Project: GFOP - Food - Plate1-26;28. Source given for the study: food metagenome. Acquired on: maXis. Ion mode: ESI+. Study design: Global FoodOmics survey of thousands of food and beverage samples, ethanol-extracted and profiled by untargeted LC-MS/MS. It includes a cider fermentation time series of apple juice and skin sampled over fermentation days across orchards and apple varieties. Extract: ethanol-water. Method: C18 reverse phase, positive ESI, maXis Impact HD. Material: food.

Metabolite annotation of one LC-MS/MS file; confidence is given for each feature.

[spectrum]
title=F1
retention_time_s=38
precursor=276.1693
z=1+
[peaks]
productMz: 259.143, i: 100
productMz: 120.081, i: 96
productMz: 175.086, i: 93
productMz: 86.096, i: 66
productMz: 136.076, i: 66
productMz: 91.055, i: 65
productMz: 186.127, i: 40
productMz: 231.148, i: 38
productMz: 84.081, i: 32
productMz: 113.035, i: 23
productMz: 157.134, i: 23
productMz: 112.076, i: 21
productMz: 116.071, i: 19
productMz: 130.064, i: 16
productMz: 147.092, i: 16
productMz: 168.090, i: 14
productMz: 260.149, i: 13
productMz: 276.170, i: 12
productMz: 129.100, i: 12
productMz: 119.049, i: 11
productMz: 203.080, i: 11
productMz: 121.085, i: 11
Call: The ion is C15H22N3O2+. Estimated probability 1.00.
Candidates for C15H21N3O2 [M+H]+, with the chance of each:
- 3-(4-aminobutyl)-6-benzylpiperazine-2,5-dione, NCCCCC1NC(=O)C(Cc2ccccc2)NC1=O (0.41)
- something else (0.59)
Peaks:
- 84.081 C5H10N+
- 86.096 C5H12N+
- 91.055 C7H7+
- 112.076 C6H10NO+
- 113.035 C4H5N2O2+
- 116.071 C5H10NO2+
- 119.049 C8H7O+
- 120.081 C8H10N+
- 130.064 C9H8N+
- 136.076 C8H10NO+
- 147.092 C9H11N2+
- 157.134 C8H17N2O+
- 168.090 C8H12N2O2+•
- 175.086 C10H11N2O+
- 186.127 C13H16N+ loss of C2H6N2O2
- 231.148 C14H19N2O+ loss of CH3NO
- 259.143 C15H19N2O2+ loss of NH3
- 276.170 C15H22N3O2+ (precursor)

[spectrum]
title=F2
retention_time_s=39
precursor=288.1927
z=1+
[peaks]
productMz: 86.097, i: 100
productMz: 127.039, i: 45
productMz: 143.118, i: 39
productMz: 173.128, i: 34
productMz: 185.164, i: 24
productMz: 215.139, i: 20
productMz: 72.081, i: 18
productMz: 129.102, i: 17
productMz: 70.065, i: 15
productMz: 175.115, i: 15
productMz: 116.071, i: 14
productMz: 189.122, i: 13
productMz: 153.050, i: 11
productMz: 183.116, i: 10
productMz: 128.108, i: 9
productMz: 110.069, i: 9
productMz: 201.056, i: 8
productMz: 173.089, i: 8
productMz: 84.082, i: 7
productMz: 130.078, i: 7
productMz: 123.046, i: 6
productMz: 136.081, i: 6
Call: C13H26N3O4+; most likely C13H25N3O4 as [M+H]+. No structure assigned. Estimated probability 0.98.
Candidates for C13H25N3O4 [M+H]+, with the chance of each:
- Gly-Ile-Val, CCC(C)C(NC(=O)CN)C(=O)NC(C(=O)O)C(C)C (0.08)
- Leu-Gly-Val, CC(C)CC(N)C(=O)NCC(=O)NC(C(=O)O)C(C)C (0.04)
- Ile-Gly-Val, CCC(C)C(N)C(=O)NCC(=O)NC(C(=O)O)C(C)C (0.03)
- something else (0.85)
Peaks:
- 70.065 C4H8N+
- 72.081 C4H10N+
- 84.082 C5H10N+
- 86.097 C5H12N+
- 116.071 C5H10NO2+
- 127.039 C6H7O3+
- 128.108 C7H14NO+
- 129.102 C6H13N2O+
- 143.118 C7H15N2O+
- 173.128 C8H17N2O2+
- 185.164 C10H21N2O+
- 215.139 C10H19N2O3+ loss of C3H7NO

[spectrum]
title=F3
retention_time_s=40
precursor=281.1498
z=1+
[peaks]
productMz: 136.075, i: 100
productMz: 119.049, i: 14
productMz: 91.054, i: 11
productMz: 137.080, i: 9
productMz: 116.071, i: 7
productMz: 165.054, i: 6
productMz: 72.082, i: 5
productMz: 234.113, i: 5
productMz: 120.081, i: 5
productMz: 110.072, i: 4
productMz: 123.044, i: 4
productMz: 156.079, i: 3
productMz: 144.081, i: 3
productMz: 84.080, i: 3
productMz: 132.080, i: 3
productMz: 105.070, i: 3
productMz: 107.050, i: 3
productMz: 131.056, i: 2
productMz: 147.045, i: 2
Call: Formula C14H20N2O4, ion [M+H]+. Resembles Tyrosyl-Valine (CC(C)C(NC(=O)C(N)Cc1ccc(O)cc1)C(=O)O) but not peak for peak; possibly an isomer.
Peaks:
- 72.082 C4H10N+
- 91.054 C7H7+
- 116.071 C5H10NO2+
- 119.049 C8H7O+
- 136.075 C8H10NO+
- 165.054 C9H9O3+

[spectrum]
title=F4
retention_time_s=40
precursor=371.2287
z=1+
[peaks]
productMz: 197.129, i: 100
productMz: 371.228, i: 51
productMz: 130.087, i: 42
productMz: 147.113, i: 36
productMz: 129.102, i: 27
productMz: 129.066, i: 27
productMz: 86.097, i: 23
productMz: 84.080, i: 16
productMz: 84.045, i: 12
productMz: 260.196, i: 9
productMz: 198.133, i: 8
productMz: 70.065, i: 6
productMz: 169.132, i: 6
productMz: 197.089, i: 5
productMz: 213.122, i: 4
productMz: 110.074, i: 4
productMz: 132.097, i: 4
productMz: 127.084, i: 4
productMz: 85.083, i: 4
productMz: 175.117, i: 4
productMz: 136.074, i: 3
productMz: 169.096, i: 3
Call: The ion is C17H31N4O5+. Estimated probability 1.00.
Candidates, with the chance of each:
- Pyroglutamylisoleucyllysine, CCC(C)C(NC(=O)C1CCC(=O)N1)C(=O)NC(CCCCN)C(=O)O as [M+H]+ (0.21)
- PyroGlu-Leu-Lys, CC(C)CC(NC(=O)C1CCC(=O)N1)C(=O)NC(CCCCN)C(=O)O as [M+H]+ (0.07)
- glutamylisoleucyllysine, CCC(C)C(NC(=O)C(N)CCC(=O)O)C(=O)NC(CCCCN)C(=O)O as [M+H-H2O]+ (0.04)
- glutamylleucyllysine, CC(C)CC(NC(=O)C(N)CCC(=O)O)C(=O)NC(CCCCN)C(=O)O as [M+H-H2O]+ (0.04)
- something else (0.64)
Peaks:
- 70.065 C4H8N+
- 84.045 C4H6NO+
- 84.080 C5H10N+
- 86.097 C5H12N+
- 129.066 C5H9N2O2+
- 129.102 C6H13N2O+
- 130.087 C6H12NO2+
- 147.113 C6H15N2O2+
- 197.089 C4H13N4O5+
- 197.129 C10H17N2O2+
- 213.122 C10H17N2O3+
- 260.196 C12H26N3O3+
- 371.228 C17H31N4O5+ (precursor)

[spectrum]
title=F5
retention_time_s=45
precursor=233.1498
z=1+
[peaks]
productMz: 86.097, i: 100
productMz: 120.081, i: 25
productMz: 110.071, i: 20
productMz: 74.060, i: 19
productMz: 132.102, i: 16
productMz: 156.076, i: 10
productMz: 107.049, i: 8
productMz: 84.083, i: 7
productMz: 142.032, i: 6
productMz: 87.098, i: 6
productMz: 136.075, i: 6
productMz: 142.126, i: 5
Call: C10H21N2O4+; most likely C10H20N2O4 as [M+H]+. No structure assigned. Estimated probability 0.95.
Candidates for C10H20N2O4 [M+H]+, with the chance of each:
- Thr-Ile, CCC(C)C(NC(=O)C(N)C(C)O)C(=O)O (0.18)
- Threonylleucine, CC(C)CC(NC(=O)C(N)C(C)O)C(=O)O (0.06)
- something else (0.76)
Peaks:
- 74.060 C3H8NO+
- 86.097 C5H12N+
- 107.049 C7H7O+
- 120.081 C8H10N+
- 132.102 C6H14NO2+
- 136.075 C8H10NO+ loss of C2H11NO3

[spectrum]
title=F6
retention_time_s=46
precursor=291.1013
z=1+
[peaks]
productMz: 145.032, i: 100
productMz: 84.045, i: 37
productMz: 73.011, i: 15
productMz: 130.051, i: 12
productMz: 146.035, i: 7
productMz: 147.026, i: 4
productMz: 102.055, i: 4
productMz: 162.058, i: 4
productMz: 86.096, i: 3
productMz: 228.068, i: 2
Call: C11H18N2O5S, [M+H]+: Glutamyl-S-allylcysteine or an isomer (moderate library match). C=CCSCC(NC(=O)CCC(N)C(=O)O)C(=O)O.
Peaks:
- 73.011 C3H5S+
- 84.045 C4H6NO+
- 130.051 C5H8NO3+
- 145.032 C6H9O2S+
- 162.058 C6H12NO2S+
- 228.068 C10H14NO3S+ loss of CH5NO2

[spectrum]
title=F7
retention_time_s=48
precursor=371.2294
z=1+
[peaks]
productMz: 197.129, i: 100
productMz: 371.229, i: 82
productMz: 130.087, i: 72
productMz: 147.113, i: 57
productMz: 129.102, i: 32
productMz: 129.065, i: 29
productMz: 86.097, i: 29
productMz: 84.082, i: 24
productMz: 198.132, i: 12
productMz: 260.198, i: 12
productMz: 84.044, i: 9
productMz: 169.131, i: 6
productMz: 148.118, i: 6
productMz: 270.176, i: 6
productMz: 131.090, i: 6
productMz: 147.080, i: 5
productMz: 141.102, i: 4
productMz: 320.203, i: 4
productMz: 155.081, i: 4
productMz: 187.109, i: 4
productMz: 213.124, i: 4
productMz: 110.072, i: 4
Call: The ion is C17H31N4O5+. Estimated probability 1.00.
Candidates, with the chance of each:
- Pyroglutamylisoleucyllysine, CCC(C)C(NC(=O)C1CCC(=O)N1)C(=O)NC(CCCCN)C(=O)O as [M+H]+ (0.21)
- PyroGlu-Leu-Lys, CC(C)CC(NC(=O)C1CCC(=O)N1)C(=O)NC(CCCCN)C(=O)O as [M+H]+ (0.07)
- glutamylisoleucyllysine, CCC(C)C(NC(=O)C(N)CCC(=O)O)C(=O)NC(CCCCN)C(=O)O as [M+H-H2O]+ (0.04)
- glutamylleucyllysine, CC(C)CC(NC(=O)C(N)CCC(=O)O)C(=O)NC(CCCCN)C(=O)O as [M+H-H2O]+ (0.04)
- something else (0.64)
Peaks:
- 84.082 C5H10N+
- 86.097 C5H12N+
- 129.065 C5H9N2O2+
- 129.102 C6H13N2O+
- 130.087 C6H12NO2+
- 141.102 C7H13N2O+
- 147.080 C10H11O+
- 147.113 C6H15N2O2+
- 197.129 C10H17N2O2+
- 260.198 C12H26N3O3+
- 371.229 C17H31N4O5+ (precursor)

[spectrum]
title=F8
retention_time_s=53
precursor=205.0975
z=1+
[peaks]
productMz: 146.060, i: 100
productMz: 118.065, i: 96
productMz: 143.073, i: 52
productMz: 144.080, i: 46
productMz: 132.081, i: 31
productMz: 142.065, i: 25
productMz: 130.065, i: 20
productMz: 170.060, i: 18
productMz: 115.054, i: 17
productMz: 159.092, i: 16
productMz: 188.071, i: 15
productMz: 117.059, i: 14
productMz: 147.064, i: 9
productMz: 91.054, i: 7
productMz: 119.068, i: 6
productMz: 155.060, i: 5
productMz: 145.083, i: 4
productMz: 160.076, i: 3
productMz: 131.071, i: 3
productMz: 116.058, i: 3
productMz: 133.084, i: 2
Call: C11H12N2O2, seen as [M+H]+. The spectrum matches Tryptophan, NC(Cc1c[nH]c2ccccc12)C(=O)O (MSI level 2).
Peaks:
- 91.054 C7H7+
- 115.054 C9H7+ loss of C2H6N2O2
- 117.059 C8H7N+•
- 118.065 C8H8N+ from *c1c[nH]c2ccccc12
- 130.065 C9H8N+ indolylmethyl (quinolinium)
- 132.081 C9H10N+ from *Cc1c[nH]c2ccccc12
- 142.065 C10H8N+ loss of CH5NO2
- 143.073 C10H9N+•
- 144.080 C10H10N+ loss of CH3NO2
- 146.060 C9H8NO+ loss of C2H5NO
- 159.092 C10H11N2+ tryptophan immonium
- 170.060 C11H8NO+ loss of H2O + NH3
- 188.071 C11H10NO2+ loss of NH3

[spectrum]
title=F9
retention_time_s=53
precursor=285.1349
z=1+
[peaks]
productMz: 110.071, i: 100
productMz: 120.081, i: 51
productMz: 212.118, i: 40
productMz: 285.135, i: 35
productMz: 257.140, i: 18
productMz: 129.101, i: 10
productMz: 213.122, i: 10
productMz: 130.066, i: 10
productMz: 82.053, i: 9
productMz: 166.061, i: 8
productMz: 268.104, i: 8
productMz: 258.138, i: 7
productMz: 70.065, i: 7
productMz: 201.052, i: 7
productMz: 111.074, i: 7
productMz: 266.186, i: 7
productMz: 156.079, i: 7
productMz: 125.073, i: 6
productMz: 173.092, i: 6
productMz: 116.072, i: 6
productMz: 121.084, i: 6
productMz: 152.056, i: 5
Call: The ion is C15H17N4O2+. Likely class: Carboxylic acids and derivatives. Estimated probability 1.00.
Candidates, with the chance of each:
- CYCLO(-HIS-PHE), O=C1NC(Cc2cnc[nH]2)C(=O)NC1Cc1ccccc1 as [M+H]+ (0.49)
- Phe-his, NC(Cc1ccccc1)C(=O)NC(Cc1cnc[nH]1)C(=O)O as [M+H-H2O]+ (0.14)
- something else (0.37)
Peaks:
- 70.065 C4H8N+
- 110.071 C5H8N3+
- 116.072 C5H10NO2+
- 120.081 C8H10N+
- 130.066 C9H8N+
- 166.061 C7H8N3O2+
- 212.118 C13H14N3+ loss of C2H3NO2
- 257.140 C14H17N4O+ loss of CO
- 285.135 C15H17N4O2+ (precursor)

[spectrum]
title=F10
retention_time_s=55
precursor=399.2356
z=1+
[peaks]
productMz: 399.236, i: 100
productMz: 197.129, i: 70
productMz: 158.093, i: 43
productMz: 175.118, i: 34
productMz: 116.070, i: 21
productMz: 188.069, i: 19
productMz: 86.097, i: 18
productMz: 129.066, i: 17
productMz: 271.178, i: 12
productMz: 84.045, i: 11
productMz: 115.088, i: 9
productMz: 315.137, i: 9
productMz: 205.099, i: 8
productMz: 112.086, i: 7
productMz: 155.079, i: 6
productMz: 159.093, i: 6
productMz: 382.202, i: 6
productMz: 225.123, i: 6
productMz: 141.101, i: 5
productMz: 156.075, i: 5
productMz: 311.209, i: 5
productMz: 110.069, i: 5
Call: C17H31N6O5+; most likely C17H30N6O5 as [M+H]+. No structure assigned. Likely class: Polypeptides. Estimated probability 0.95.
Candidates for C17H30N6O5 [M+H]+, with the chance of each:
- CC(C)CC(NC(=O)C1CCC(=O)N1)C(=O)NC(CCCN=C(N)N)C(=O)O (0.45)
- Pyroglutamylisoleucylarginine, CCC(C)C(NC(=O)C1CCC(=O)N1)C(=O)NC(CCCN=C(N)N)C(=O)O (0.12)
- something else (0.43)
Peaks:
- 84.045 C4H6NO+
- 86.097 C5H12N+
- 115.088 C5H11N2O+
- 116.070 C5H10NO2+
- 129.066 C5H9N2O2+
- 158.093 C6H12N3O2+
- 197.129 C10H17N2O2+
- 205.099 C11H13N2O2+
- 311.209 C15H27N4O3+ loss of C2H4N2O2
- 399.236 C17H31N6O5+ (precursor)

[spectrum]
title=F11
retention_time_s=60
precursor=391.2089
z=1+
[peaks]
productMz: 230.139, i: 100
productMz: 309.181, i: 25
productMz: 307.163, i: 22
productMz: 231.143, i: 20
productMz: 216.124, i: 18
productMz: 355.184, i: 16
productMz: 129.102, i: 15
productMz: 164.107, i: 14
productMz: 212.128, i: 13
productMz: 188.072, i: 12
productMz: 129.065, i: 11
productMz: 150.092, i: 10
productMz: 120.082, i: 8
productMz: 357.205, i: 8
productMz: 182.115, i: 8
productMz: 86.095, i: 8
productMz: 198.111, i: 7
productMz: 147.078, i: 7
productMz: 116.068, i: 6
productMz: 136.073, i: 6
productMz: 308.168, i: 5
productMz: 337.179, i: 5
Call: C17H31N2O8+; most likely C17H30N2O8 as [M+H]+. No structure assigned. Estimated probability 0.92.
Candidates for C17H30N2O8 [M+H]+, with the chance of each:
- CC(C)CC(NCC(=O)C(O)C(O)C(O)CO)C(=O)N1CCCC1C(=O)O (in silico) (0.12)
- CCC(C)C(NCC(=O)C(O)C(O)C(O)CO)C(=O)N1CCCC1C(=O)O (in silico) (0.04)
- something else (0.84)
Peaks:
- 86.095 C5H12N+
- 120.082 C8H10N+
- 129.065 C5H9N2O2+
- 129.102 C6H13N2O+
- 147.078 C5H11N2O3+
- 150.092 C9H12NO+
- 164.107 C10H14NO+
- 188.072 C11H10NO2+
- 212.128 C11H18NO3+
- 216.124 C10H18NO4+
- 230.139 C11H20NO4+
- 309.181 C16H25N2O4+ loss of CH6O4
- 337.179 C17H25N2O5+ loss of 3 H2O
- 355.184 C17H27N2O6+ loss of 2 H2O

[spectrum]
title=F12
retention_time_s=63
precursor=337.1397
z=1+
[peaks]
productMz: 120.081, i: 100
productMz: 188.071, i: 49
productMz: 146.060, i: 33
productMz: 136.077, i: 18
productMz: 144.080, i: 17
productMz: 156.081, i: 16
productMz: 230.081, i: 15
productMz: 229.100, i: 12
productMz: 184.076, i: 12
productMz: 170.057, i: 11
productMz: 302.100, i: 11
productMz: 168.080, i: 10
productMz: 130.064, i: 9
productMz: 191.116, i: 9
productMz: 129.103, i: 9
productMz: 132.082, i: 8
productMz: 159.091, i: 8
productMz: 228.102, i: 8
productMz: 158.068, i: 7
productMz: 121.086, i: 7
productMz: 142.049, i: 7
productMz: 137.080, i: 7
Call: The ion is C16H21N2O6+. Estimated probability 0.95.
Peaks:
- 120.081 C8H10N+
- 129.103 C6H13N2O+
- 132.082 C9H10N+
- 136.077 C8H10NO+
- 142.049 C6H8NO3+
- 144.080 C10H10N+
- 146.060 C9H8NO+
- 156.081 C11H10N+
- 168.080 C12H10N+
- 170.057 C8H10O4+•
- 184.076 C12H10NO+
- 188.071 C11H10NO2+
- 228.102 C14H14NO2+
- 230.081 C13H12NO3+

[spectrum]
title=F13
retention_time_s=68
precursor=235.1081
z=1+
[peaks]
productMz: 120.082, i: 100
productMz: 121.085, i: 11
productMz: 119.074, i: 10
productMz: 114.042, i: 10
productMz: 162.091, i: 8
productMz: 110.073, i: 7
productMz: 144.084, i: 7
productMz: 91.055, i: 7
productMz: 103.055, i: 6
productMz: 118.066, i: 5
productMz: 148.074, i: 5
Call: C12H15N2O3+; most likely C12H14N2O3 as [M+H]+. No structure assigned. Estimated probability 0.97.
Candidates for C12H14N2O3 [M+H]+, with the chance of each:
- CYCLO(-PHE-SER), O=C1NC(Cc2ccccc2)C(=O)NC1CO (0.43)
- 6-benzyl-3-hydroxy-3-methylpiperazine-2,5-dione, CC1(O)NC(=O)C(Cc2ccccc2)NC1=O (0.06)
- NC(CO)C1=NC(Cc2ccccc2)C(=O)O1 (in silico) (0.03)
- something else (0.48)
Peaks:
- 91.055 C7H7+
- 103.055 C8H7+
- 118.066 C8H8N+
- 119.074 C8H9N+•
- 120.082 C8H10N+
- 162.091 C10H12NO+ loss of C2H3NO2

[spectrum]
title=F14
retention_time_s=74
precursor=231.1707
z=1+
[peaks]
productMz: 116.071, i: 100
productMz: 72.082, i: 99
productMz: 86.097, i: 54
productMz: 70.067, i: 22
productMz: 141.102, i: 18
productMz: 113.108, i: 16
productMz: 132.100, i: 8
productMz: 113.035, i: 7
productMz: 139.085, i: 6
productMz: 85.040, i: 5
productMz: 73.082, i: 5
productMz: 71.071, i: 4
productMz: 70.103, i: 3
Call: C11H23N2O3+; most likely C11H22N2O3 as [M+H]+. No structure assigned. Likely class: Carboxylic acids and derivatives. Estimated probability 0.97.
Peaks:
- 70.067 C4H8N+
- 72.082 C4H10N+
- 85.040 C3H5N2O+
- 86.097 C5H12N+
- 113.035 C4H5N2O2+
- 113.108 C6H13N2+
- 116.071 C5H10NO2+
- 141.102 C7H13N2O+ loss of C4H10O2

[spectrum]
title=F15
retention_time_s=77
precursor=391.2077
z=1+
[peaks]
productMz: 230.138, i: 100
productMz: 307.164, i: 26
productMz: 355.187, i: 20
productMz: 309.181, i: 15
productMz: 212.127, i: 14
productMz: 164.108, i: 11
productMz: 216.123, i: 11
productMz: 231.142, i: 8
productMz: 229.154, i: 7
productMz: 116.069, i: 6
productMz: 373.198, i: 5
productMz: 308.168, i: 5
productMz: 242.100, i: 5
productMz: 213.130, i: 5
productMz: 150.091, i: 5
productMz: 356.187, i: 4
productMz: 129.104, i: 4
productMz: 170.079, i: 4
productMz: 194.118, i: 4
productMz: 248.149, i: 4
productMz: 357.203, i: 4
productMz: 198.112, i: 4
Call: C17H31N2O8+; most likely C17H30N2O8 as [M+H]+. No structure assigned. Estimated probability 0.92.
Candidates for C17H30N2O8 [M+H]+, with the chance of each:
- CC(C)CC(NCC(=O)C(O)C(O)C(O)CO)C(=O)N1CCCC1C(=O)O (in silico) (0.17)
- CCC(C)C(NCC(=O)C(O)C(O)C(O)CO)C(=O)N1CCCC1C(=O)O (in silico) (0.03)
- something else (0.80)
Peaks:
- 129.104 C6H13N2O+
- 150.091 C9H12NO+
- 164.108 C10H14NO+
- 194.118 C11H16NO2+
- 212.127 C11H18NO3+
- 216.123 C10H18NO4+
- 229.154 C11H21N2O3+
- 230.138 C11H20NO4+
- 309.181 C16H25N2O4+ loss of CH6O4
- 355.187 C17H27N2O6+ loss of 2 H2O
- 373.198 C17H29N2O7+ loss of H2O

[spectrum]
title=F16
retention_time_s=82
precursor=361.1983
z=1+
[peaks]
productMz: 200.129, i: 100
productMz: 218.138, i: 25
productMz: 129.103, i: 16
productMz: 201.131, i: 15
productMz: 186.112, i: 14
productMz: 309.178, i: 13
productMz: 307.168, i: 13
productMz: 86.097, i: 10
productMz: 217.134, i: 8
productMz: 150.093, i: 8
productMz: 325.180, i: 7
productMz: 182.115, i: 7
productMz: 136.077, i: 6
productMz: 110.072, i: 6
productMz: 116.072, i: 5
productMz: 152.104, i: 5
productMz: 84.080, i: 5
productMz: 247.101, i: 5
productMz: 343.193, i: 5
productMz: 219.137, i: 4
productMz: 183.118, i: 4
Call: The ion is C16H29N2O7+. Estimated probability 0.93.
Peaks:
- 84.080 C5H10N+
- 86.097 C5H12N+
- 116.072 C5H10NO2+
- 129.103 C6H13N2O+
- 136.077 C8H10NO+
- 183.118 C14H15+
- 186.112 C9H16NO3+
- 200.129 C10H18NO3+
- 217.134 C13H17N2O+
- 218.138 C10H20NO4+
- 219.137 C14H19O2+
- 307.168 C16H23N2O4+ loss of 3 H2O

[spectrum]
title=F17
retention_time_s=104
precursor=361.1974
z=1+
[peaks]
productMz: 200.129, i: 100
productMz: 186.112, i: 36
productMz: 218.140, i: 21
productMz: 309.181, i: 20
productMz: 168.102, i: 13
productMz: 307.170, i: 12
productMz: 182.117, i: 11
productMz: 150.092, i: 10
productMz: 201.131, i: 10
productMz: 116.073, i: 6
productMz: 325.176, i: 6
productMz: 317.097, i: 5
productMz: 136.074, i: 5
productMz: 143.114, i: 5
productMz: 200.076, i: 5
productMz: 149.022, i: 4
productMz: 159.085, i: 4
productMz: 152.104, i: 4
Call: The ion is C16H29N2O7+. Estimated probability 0.93.
Peaks:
- 150.092 C9H12NO+
- 168.102 C9H14NO2+
- 182.117 C10H16NO2+
- 186.112 C9H16NO3+
- 200.076 C5H14NO7+
- 200.129 C10H18NO3+
- 218.140 C10H20NO4+
- 325.176 C16H25N2O5+ loss of 2 H2O

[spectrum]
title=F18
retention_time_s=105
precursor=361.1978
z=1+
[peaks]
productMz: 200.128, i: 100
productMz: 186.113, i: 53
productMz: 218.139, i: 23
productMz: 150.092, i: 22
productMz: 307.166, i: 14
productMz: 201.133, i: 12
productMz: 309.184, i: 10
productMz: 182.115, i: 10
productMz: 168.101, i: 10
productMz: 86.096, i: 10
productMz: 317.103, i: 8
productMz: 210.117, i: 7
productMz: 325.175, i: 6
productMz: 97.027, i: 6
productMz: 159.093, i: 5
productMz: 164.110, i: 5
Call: The ion is C16H29N2O7+. Estimated probability 0.93.
Peaks:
- 86.096 C5H12N+
- 150.092 C9H12NO+
- 159.093 C10H11N2+
- 186.113 C9H16NO3+
- 200.128 C10H18NO3+
- 218.139 C10H20NO4+
- 307.166 C16H23N2O4+ loss of 3 H2O
- 325.175 C16H25N2O5+ loss of 2 H2O

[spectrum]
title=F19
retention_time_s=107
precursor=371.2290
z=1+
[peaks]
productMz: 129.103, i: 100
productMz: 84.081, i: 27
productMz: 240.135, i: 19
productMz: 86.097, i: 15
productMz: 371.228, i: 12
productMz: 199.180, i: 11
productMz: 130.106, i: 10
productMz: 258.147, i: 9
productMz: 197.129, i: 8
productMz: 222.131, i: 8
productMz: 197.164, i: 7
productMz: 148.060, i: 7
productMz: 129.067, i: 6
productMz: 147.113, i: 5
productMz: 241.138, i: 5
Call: The ion is C17H31N4O5+. Estimated probability 1.00.
Candidates, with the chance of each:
- Glu-Lys-Leu, CC(C)CC(NC(=O)C(CCCCN)NC(=O)C(N)CCC(=O)O)C(=O)O as [M+H-H2O]+ (0.06)
- CC(C)CC(NC(=O)C(CCCCN)NC(=O)C1CCC(=O)N1)C(=O)O as [M+H]+ (in silico) (0.04)
- Glu-Lys-Ile, CCC(C)C(NC(=O)C(CCCCN)NC(=O)C(N)CCC(=O)O)C(=O)O as [M+H-H2O]+ (0.04)
- something else (0.86)
Peaks:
- 84.081 C5H10N+
- 86.097 C5H12N+
- 129.067 C5H9N2O2+
- 129.103 C6H13N2O+
- 147.113 C6H15N2O2+
- 197.129 C10H17N2O2+
- 197.164 C11H21N2O+
- 199.180 C11H23N2O+
- 240.135 C11H18N3O3+
- 258.147 C11H20N3O4+
- 371.228 C17H31N4O5+ (precursor)

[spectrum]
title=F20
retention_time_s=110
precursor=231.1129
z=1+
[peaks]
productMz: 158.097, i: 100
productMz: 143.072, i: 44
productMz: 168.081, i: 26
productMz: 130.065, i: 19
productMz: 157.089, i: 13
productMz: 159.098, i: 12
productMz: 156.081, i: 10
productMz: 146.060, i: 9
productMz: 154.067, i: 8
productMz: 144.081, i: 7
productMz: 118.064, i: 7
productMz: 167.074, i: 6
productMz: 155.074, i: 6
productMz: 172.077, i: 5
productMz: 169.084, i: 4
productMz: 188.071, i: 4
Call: C13H14N2O2, seen as [M+H]+. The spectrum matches Tetrahydroharman-3-carboxylic acid, CC1NC(C(=O)O)Cc2c1[nH]c1ccccc21 (MSI level 2).
Peaks:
- 118.064 C8H8N+
- 130.065 C9H8N+ indolylmethyl (quinolinium)
- 144.081 C10H10N+ loss of C3H5NO2
- 146.060 C9H8NO+ loss of C4H7NO
- 156.081 C11H10N+ loss of C2H5NO2
- 157.089 C11H11N+•
- 158.097 C11H12N+ loss of C2H3NO2
- 168.081 C12H10N+ loss of CH5NO2
- 188.071 C11H10NO2+ loss of C2H5N

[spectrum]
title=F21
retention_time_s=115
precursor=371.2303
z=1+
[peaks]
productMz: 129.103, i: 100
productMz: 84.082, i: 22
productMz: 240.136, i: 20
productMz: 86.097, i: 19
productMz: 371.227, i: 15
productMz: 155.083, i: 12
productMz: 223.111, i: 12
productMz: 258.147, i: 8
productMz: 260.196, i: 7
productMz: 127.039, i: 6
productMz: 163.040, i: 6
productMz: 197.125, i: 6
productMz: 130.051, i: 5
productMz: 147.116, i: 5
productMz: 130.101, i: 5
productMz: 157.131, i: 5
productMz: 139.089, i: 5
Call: The ion is C17H31N4O5+. Estimated probability 1.00.
Candidates, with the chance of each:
- Glu-Lys-Leu, CC(C)CC(NC(=O)C(CCCCN)NC(=O)C(N)CCC(=O)O)C(=O)O as [M+H-H2O]+ (0.06)
- CC(C)CC(NC(=O)C(CCCCN)NC(=O)C1CCC(=O)N1)C(=O)O as [M+H]+ (in silico) (0.04)
- Glu-Lys-Ile, CCC(C)C(NC(=O)C(CCCCN)NC(=O)C(N)CCC(=O)O)C(=O)O as [M+H-H2O]+ (0.04)
- something else (0.86)
Peaks:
- 84.082 C5H10N+
- 86.097 C5H12N+
- 127.039 C6H7O3+
- 129.103 C6H13N2O+
- 130.051 C5H8NO3+
- 163.040 C9H7O3+
- 197.125 C5H17N4O4+
- 240.136 C11H18N3O3+
- 260.196 C12H26N3O3+
- 371.227 C17H31N4O5+ (precursor)

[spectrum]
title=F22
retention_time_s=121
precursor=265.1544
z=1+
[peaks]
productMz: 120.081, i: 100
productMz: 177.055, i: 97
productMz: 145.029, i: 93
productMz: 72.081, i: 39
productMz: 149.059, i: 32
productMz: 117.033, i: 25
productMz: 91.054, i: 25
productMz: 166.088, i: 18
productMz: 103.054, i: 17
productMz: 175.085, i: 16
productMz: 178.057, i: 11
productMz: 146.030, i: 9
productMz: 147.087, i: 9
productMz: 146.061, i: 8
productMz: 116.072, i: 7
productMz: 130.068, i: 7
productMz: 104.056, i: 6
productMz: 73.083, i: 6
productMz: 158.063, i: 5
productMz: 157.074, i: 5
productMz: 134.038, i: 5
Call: C14H20N2O3, seen as [M+H]+; assigned to Feruloylputrescine, COc1cc(C=CC(=O)NCCCCN)ccc1O. Estimated probability 0.94.
Candidates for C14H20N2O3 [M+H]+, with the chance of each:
- Feruloylputrescine, COc1cc(C=CC(=O)NCCCCN)ccc1O (0.94)
- something else (0.06)
Peaks:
- 72.081 C4H10N+ from *CCCCN
- 91.054 C7H7+ benzyl/tropylium
- 103.054 C8H7+
- 117.033 C8H5O+
- 120.081 C8H10N+
- 145.029 C9H5O2+
- 146.061 C9H8NO+
- 149.059 C9H9O2+ from *C=Cc1ccc(O)c(OC)c1
- 166.088 C9H12NO2+ loss of C5H9NO
- 177.055 C10H9O3+ feruloyl acylium

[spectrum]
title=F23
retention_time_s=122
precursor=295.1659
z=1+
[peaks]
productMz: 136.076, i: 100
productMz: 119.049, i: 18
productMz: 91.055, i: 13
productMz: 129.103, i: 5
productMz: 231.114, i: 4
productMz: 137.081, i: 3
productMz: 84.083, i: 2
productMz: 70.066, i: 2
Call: [M+H]+ of C15H22N2O4: H-Tyr-Leu-OH, CC(C)CC(NC(=O)C(N)Cc1ccc(O)cc1)C(=O)O, or an isomer much like it. Estimated probability 0.95.
Candidates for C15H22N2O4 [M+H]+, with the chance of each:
- H-Tyr-Leu-OH, CC(C)CC(NC(=O)C(N)Cc1ccc(O)cc1)C(=O)O (0.40)
- H-Tyr-Ile-OH, CCC(C)C(NC(=O)C(N)Cc1ccc(O)cc1)C(=O)O (0.09)
- something else (0.51)
Peaks:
- 91.055 C7H7+
- 119.049 C8H7O+
- 129.103 C6H13N2O+
- 136.076 C8H10NO+

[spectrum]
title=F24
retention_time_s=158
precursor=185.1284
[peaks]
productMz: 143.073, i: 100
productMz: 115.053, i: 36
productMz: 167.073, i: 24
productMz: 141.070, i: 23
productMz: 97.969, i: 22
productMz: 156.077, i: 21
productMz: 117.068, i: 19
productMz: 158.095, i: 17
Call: Not annotated.

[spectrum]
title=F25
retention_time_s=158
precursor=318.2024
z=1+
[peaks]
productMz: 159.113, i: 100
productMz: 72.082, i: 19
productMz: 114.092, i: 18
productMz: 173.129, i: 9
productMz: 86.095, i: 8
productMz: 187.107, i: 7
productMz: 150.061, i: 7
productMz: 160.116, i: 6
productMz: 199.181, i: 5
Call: C14H28N3O5+; most likely C14H27N3O5 as [M+H]+. No structure assigned. Likely class: Carboxylic acids and derivatives. Estimated probability 0.97.
Candidates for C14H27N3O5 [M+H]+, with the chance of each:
- Ser-Val-Leu, CC(C)CC(NC(=O)C(NC(=O)C(N)CO)C(C)C)C(=O)O (0.15)
- Ser-Val-Ile, CCC(C)C(NC(=O)C(NC(=O)C(N)CO)C(C)C)C(=O)O (0.12)
- something else (0.73)
Peaks:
- 72.082 C4H10N+
- 114.092 C6H12NO+
- 159.113 C7H15N2O2+
- 173.129 C8H17N2O2+
- 187.107 C8H15N2O3+
- 199.181 C11H23N2O+
